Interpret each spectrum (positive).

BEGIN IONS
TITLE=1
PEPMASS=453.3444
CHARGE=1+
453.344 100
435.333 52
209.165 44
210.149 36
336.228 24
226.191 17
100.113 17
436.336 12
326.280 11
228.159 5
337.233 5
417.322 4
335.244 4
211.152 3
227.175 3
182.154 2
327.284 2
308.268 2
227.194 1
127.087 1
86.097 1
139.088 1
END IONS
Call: Ion formula C24H45N4O4+; adduct and structure open. Retention 173 s.
Peaks: 100.113 = C6H14N+; 209.165 = C12H21N2O+; 210.149 = C12H20NO2+; 226.191 = C12H24N3O+; 228.159 = C12H22NO3+; 335.244 = C18H31N4O2+; 336.228 = C18H30N3O3+; 435.333 = C24H43N4O3+; 453.344 = precursor

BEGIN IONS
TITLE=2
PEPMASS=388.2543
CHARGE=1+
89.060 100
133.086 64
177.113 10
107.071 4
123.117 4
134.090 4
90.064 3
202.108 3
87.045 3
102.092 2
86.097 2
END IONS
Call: Octaethylene glycol, OCCOCCOCCOCCOCCOCCOCCOCCO; C16H34O9, [M+NH4]+. No standard was run. Retention 162 s.
Peaks: 89.060 = C4H9O2+ from *CCOCCO; 107.071 = C4H11O3+ from *OCCOCCO; 123.117 = C9H15+; 133.086 = C6H13O3+ from *CCOCCOCCO; 177.113 = C8H17O4+ from *CCOCCOCCOCCO
Possible structures for C16H34O9 [M+NH4]+ (probability): 0.90 Octaethylene glycol, OCCOCCOCCOCCOCCOCCOCCOCCO; 0.10 none of these

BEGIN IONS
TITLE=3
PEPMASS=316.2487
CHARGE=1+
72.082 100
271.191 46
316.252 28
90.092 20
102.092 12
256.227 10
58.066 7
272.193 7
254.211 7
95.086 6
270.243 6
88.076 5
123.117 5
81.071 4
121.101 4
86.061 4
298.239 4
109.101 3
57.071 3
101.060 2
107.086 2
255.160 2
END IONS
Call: Ion formula C17H34NO4+; adduct and structure open. Retention 198 s.
Peaks: 58.066 = C3H8N+; 72.082 = C4H10N+; 81.071 = C6H9+; 88.076 = C4H10NO+; 90.092 = C4H12NO+; 95.086 = C7H11+; 102.092 = C5H12NO+; 121.101 = C9H13+; 123.117 = C9H15+; 256.227 = C15H30NO2+; 270.243 = C16H32NO2+; 271.191 = C15H27O4+; 316.252 = precursor

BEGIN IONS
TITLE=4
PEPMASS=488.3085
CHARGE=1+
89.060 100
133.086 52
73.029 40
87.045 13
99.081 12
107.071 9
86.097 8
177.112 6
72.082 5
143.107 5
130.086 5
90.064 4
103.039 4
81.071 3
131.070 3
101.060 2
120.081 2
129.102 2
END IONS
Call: Ion formula C21H46NO11+; adduct and structure open. Retention 177 s.
Peaks: 73.029 = C3H5O2+; 87.045 = C4H7O2+; 89.060 = C4H9O2+; 99.081 = C6H11O+; 107.071 = C4H11O3+; 133.086 = C6H13O3+; 143.107 = C8H15O2+; 177.112 = C8H17O4+
Possible structures (probability): 0.27 CCOC(=O)CCOCCOCCOCCOCCOCCOCCOCCOCCO as [M+NH4]+; 0.07 OCCOCCOCCOCCOCCOCCOCCOCCOCCOCC1CO1 as [M+NH4]+; 0.03 NCOCCOCCOCCOCCOCCOCCOCCOCCOCCOCCO as [M+H]+; 0.03 O=CCCOCCOCCOCCOCCOCCOCCOCCOCCOCCO as [M+NH4]+ (in silico); 0.60 none of these

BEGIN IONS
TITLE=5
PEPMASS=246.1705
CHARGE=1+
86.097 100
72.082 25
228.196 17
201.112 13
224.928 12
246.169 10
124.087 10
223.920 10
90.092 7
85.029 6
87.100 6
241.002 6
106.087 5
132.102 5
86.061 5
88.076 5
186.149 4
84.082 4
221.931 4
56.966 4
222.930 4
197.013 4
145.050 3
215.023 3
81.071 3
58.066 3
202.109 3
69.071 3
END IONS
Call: Ion formula C12H24NO4+; adduct and structure open. Likely class: Carboxylic acids and derivatives. Retention 162 s.
Peaks: 72.082 = C4H10N+; 84.082 = C5H10N+; 85.029 = C4H5O2+; 86.061 = C4H8NO+; 86.097 = C5H12N+; 88.076 = C4H10NO+; 90.092 = C4H12NO+; 106.087 = C4H12NO2+; 132.102 = C6H14NO2+; 186.149 = C10H20NO2+; 201.112 = C10H17O4+; 246.169 = precursor

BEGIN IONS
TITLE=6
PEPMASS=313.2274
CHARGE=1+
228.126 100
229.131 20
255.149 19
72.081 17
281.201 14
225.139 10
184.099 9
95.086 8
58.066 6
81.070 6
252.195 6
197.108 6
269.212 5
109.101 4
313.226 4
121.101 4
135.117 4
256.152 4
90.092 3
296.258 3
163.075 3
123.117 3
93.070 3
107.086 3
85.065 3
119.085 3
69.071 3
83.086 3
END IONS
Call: Likely formula C20H28N2O ([M+H]+, ion C20H29N2O+). Retention 209 s.
Peaks: 58.066 = C3H8N+; 72.081 = C4H10N+; 81.070 = C6H9+; 95.086 = C7H11+; 109.101 = C8H13+; 121.101 = C9H13+; 197.108 = C13H13N2+; 225.139 = C15H17N2+; 228.126 = C14H16N2O+•; 281.201 = C19H25N2+; 313.226 = precursor

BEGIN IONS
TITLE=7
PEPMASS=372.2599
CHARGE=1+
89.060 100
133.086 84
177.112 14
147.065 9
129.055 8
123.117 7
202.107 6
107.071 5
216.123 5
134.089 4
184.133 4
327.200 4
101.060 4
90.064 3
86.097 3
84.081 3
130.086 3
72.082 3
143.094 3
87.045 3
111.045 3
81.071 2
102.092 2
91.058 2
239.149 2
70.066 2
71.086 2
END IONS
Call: Likely formula C16H34O8 ([M+NH4]+, ion C16H38NO8+). Retention 159 s.
Peaks: 89.060 = C4H9O2+; 107.071 = C4H11O3+; 123.117 = C9H15+; 129.055 = C6H9O3+; 133.086 = C6H13O3+; 147.065 = C6H11O4+; 177.112 = C8H17O4+; 184.133 = C10H18NO2+; 202.107 = C9H16NO4+
Possible structures for C16H34O8 [M+NH4]+ (probability): 0.30 CCOCCOCCOCCOCCOCCOCCOCCO; 0.70 none of these

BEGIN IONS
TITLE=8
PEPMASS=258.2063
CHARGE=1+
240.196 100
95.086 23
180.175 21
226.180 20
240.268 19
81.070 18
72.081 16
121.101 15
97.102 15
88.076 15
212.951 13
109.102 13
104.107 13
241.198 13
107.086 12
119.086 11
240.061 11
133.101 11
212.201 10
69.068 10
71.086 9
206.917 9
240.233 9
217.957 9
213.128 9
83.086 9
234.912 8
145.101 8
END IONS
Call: Ion formula C14H28NO3+; adduct and structure open. Retention 213 s.
Peaks: 71.086 = C5H11+; 72.081 = C4H10N+; 81.070 = C6H9+; 83.086 = C6H11+; 88.076 = C4H10NO+; 95.086 = C7H11+; 97.102 = C7H13+; 104.107 = C5H14NO+; 107.086 = C8H11+; 109.102 = C8H13+; 119.086 = C9H11+; 121.101 = C9H13+; 133.101 = C10H13+; 145.101 = C11H13+; 180.175 = C12H22N+; 212.201 = C13H26NO+; 226.180 = C13H24NO2+; 240.196 = C14H26NO2+

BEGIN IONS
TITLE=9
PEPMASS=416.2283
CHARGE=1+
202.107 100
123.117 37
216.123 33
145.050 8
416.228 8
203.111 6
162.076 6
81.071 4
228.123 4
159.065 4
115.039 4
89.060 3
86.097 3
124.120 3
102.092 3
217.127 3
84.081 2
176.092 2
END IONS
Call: Likely formula C20H33NO8 ([M+H]+, ion C20H34NO8+). Retention 169 s.
Peaks: 81.071 = C6H9+; 123.117 = C9H15+; 145.050 = C6H9O4+; 162.076 = C6H12NO4+; 202.107 = C9H16NO4+; 216.123 = C10H18NO4+; 228.123 = C11H18NO4+; 416.228 = precursor

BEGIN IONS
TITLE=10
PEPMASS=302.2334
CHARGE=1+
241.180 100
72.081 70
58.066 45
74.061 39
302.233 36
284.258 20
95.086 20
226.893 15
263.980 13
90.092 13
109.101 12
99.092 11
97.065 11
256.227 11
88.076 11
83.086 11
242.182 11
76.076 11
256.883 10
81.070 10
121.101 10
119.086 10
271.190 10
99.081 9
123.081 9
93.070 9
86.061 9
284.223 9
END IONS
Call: Tentative composition C16H32NO4+. Retention 197 s.
Peaks: 58.066 = C3H8N+; 72.081 = C4H10N+; 74.061 = C3H8NO+; 76.076 = C3H10NO+; 81.070 = C6H9+; 83.086 = C6H11+; 86.061 = C4H8NO+; 88.076 = C4H10NO+; 90.092 = C4H12NO+; 93.070 = C7H9+; 95.086 = C7H11+; 97.065 = C6H9O+; 99.081 = C6H11O+; 109.101 = C8H13+; 119.086 = C9H11+; 121.101 = C9H13+; 123.081 = C8H11O+; 241.180 = C14H25O3+; 256.227 = C15H30NO2+; 271.190 = C15H27O4+; 284.223 = C16H30NO3+; 302.233 = precursor

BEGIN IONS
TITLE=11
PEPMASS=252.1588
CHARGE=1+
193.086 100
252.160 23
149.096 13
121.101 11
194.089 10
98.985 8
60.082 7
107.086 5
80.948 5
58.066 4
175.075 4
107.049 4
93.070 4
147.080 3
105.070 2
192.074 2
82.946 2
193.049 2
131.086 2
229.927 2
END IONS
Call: Ion formula C14H22NO3+; adduct and structure open. Retention 42 s.
Peaks: 60.082 = C3H10N+; 107.086 = C8H11+; 121.101 = C9H13+; 149.096 = C10H13O+; 193.086 = C11H13O3+; 252.160 = precursor

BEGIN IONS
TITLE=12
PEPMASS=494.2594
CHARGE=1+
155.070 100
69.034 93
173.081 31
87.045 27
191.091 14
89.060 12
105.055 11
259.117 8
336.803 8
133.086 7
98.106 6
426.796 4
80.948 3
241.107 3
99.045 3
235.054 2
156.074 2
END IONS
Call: Likely formula C22H36O11 ([M+NH4]+, ion C22H40NO11+). Retention 209 s.
Peaks: 69.034 = C4H5O+; 87.045 = C4H7O2+; 89.060 = C4H9O2+; 105.055 = C4H9O3+; 133.086 = C6H13O3+; 155.070 = C8H11O3+; 173.081 = C8H13O4+; 191.091 = C8H15O5+
Possible structures for C22H36O11 [M+NH4]+ (probability): 0.19 CCOC(=O)CC(C)OC(=O)CC(C)OC(=O)CC(C)OC(=O)CC(C)OC(=O)CC(C)O (in silico); 0.81 none of these

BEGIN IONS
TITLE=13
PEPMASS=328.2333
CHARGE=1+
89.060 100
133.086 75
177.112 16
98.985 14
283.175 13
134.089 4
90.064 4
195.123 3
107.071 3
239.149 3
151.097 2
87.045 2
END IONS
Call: Likely formula C14H30O7 ([M+NH4]+, ion C14H34NO7+). Retention 156 s.
Peaks: 89.060 = C4H9O2+; 133.086 = C6H13O3+; 177.112 = C8H17O4+; 283.175 = C12H27O7+
Possible structures for C14H30O7 [M+NH4]+ (probability): 0.48 CCOCCOCCOCCOCCOCCOCCO; 0.03 CCC(O)COCCOCCOCCOCCOCCO; 0.49 none of these

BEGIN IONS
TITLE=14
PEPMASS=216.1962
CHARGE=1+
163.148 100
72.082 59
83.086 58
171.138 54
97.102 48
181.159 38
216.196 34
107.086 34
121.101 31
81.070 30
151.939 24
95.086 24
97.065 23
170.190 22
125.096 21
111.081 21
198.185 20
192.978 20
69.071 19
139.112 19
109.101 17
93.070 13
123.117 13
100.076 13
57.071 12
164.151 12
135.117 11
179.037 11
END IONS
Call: Ion formula C12H26NO2+; adduct and structure open. Retention 201 s.
Peaks: 57.071 = C4H9+; 69.071 = C5H9+; 81.070 = C6H9+; 83.086 = C6H11+; 93.070 = C7H9+; 95.086 = C7H11+; 97.065 = C6H9O+; 97.102 = C7H13+; 107.086 = C8H11+; 109.101 = C8H13+; 111.081 = C7H11O+; 121.101 = C9H13+; 123.117 = C9H15+; 135.117 = C10H15+; 139.112 = C9H15O+; 163.148 = C12H19+; 170.190 = C11H24N+; 171.138 = C10H19O2+; 181.159 = C12H21O+; 198.185 = C12H24NO+; 216.196 = precursor

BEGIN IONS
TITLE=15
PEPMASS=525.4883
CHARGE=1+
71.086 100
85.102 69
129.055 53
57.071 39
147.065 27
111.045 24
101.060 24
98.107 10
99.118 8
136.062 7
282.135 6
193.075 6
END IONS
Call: Tentative composition C33H65O4+. Retention 81 s.
Peaks: 57.071 = C4H9+; 71.086 = C5H11+; 85.102 = C6H13+; 99.118 = C7H15+; 101.060 = C5H9O2+; 111.045 = C6H7O2+; 129.055 = C6H9O3+; 147.065 = C6H11O4+

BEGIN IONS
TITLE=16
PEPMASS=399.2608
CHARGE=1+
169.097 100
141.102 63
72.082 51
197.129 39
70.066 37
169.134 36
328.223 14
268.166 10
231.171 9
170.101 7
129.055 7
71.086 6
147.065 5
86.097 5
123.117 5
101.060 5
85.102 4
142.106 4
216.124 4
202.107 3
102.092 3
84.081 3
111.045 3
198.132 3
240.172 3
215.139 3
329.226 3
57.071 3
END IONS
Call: Likely formula C19H34N4O5 ([M+H]+, ion C19H35N4O5+). Retention 168 s.
Peaks: 70.066 = C4H8N+; 71.086 = C5H11+; 72.082 = C4H10N+; 85.102 = C6H13+; 86.097 = C5H12N+; 101.060 = C5H9O2+; 123.117 = C9H15+; 129.055 = C6H9O3+; 141.102 = C7H13N2O+; 147.065 = C6H11O4+; 169.097 = C8H13N2O2+; 169.134 = C9H17N2O+; 197.129 = C10H17N2O2+; 231.171 = C11H23N2O3+; 268.166 = C13H22N3O3+; 328.223 = C16H30N3O4+
Possible structures for C19H34N4O5 [M+H]+ (probability): 0.10 CC(C)CC(NC(=O)C(NC(=O)C1CCCN1C(=O)C(C)N)C(C)C)C(=O)O (in silico); 0.05 CCC(C)C(NC(=O)C(NC(=O)C1CCCN1C(=O)C(C)N)C(C)C)C(=O)O (in silico); 0.85 none of these

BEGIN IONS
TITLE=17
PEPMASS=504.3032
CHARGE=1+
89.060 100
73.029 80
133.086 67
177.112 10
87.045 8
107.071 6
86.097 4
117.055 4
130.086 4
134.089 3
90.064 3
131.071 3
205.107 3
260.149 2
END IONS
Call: Likely formula C21H42O12 ([M+NH4]+, ion C21H46NO12+). Retention 176 s.
Peaks: 73.029 = C3H5O2+; 87.045 = C4H7O2+; 89.060 = C4H9O2+; 107.071 = C4H11O3+; 117.055 = C5H9O3+; 133.086 = C6H13O3+; 177.112 = C8H17O4+

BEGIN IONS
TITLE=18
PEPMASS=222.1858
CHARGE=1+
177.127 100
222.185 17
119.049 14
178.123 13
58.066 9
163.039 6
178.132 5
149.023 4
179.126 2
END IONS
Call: Ion formula C14H24NO+; adduct and structure open. Retention 197 s.
Peaks: 58.066 = C3H8N+; 119.049 = C8H7O+; 177.127 = C12H17O+; 178.123 = C11H16NO+; 222.185 = precursor

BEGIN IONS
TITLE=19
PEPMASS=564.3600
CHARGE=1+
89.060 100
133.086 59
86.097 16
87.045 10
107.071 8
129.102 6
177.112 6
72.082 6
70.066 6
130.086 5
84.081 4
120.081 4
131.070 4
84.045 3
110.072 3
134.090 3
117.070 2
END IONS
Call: Ion formula C24H54NO13+; adduct and structure open. Likely class: Organooxygen compounds. Retention 171 s.
Peaks: 87.045 = C4H7O2+; 89.060 = C4H9O2+; 107.071 = C4H11O3+; 133.086 = C6H13O3+; 177.112 = C8H17O4+

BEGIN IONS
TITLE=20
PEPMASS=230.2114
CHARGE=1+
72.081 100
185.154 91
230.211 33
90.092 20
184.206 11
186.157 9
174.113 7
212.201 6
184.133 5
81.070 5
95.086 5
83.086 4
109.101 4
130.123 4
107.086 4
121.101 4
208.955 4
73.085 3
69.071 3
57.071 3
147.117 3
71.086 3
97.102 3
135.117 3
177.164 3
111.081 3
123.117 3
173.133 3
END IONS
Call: Likely formula C13H27NO2 ([M+H]+, ion C13H28NO2+). Retention 210 s.
Peaks: 72.081 = C4H10N+; 81.070 = C6H9+; 83.086 = C6H11+; 90.092 = C4H12NO+; 95.086 = C7H11+; 184.206 = C12H26N+; 185.154 = C11H21O2+; 230.211 = precursor

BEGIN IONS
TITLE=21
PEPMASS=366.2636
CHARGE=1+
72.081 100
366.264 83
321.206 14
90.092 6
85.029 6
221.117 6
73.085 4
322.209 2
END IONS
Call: Tentative composition C21H36NO4+. Retention 214 s.
Peaks: 72.081 = C4H10N+; 85.029 = C4H5O2+; 90.092 = C4H12NO+; 221.117 = C13H17O3+; 321.206 = C19H29O4+; 366.264 = precursor

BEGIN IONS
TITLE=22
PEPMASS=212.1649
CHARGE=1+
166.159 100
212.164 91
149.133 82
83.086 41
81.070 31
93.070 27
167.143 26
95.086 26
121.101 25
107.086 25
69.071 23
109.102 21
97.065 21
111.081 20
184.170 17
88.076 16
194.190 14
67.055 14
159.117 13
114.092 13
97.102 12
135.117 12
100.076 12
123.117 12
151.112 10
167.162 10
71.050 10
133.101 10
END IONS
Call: Ion formula C12H22NO2+; adduct and structure open. Retention 199 s.
Peaks: 67.055 = C5H7+; 69.071 = C5H9+; 71.050 = C4H7O+; 81.070 = C6H9+; 83.086 = C6H11+; 88.076 = C4H10NO+; 93.070 = C7H9+; 95.086 = C7H11+; 97.065 = C6H9O+; 97.102 = C7H13+; 100.076 = C5H10NO+; 107.086 = C8H11+; 109.102 = C8H13+; 111.081 = C7H11O+; 114.092 = C6H12NO+; 121.101 = C9H13+; 123.117 = C9H15+; 133.101 = C10H13+; 135.117 = C10H15+; 149.133 = C11H17+; 151.112 = C10H15O+; 159.117 = C12H15+; 166.159 = C11H20N+; 167.143 = C11H19O+; 184.170 = C11H22NO+; 212.164 = precursor
Possible structures (probability): 0.16 azacyclotridecane-2,13-dione, O=C1CCCCCCCCCCC(=O)N1 as [M+H]+; 0.09 12-amino-12-oxododecanoic acid, NC(=O)CCCCCCCCCCC(=O)O as [M+H-H2O]+ (in silico); 0.75 none of these

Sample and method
Organism or sample type: Mus musculus
Mass spectrometer: Q Exactive Plus
Study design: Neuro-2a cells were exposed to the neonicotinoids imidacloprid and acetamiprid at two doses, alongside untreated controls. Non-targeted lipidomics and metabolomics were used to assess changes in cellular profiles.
Material: cells
Treatment: imidacloprid
Strain: Neuro-2a
Data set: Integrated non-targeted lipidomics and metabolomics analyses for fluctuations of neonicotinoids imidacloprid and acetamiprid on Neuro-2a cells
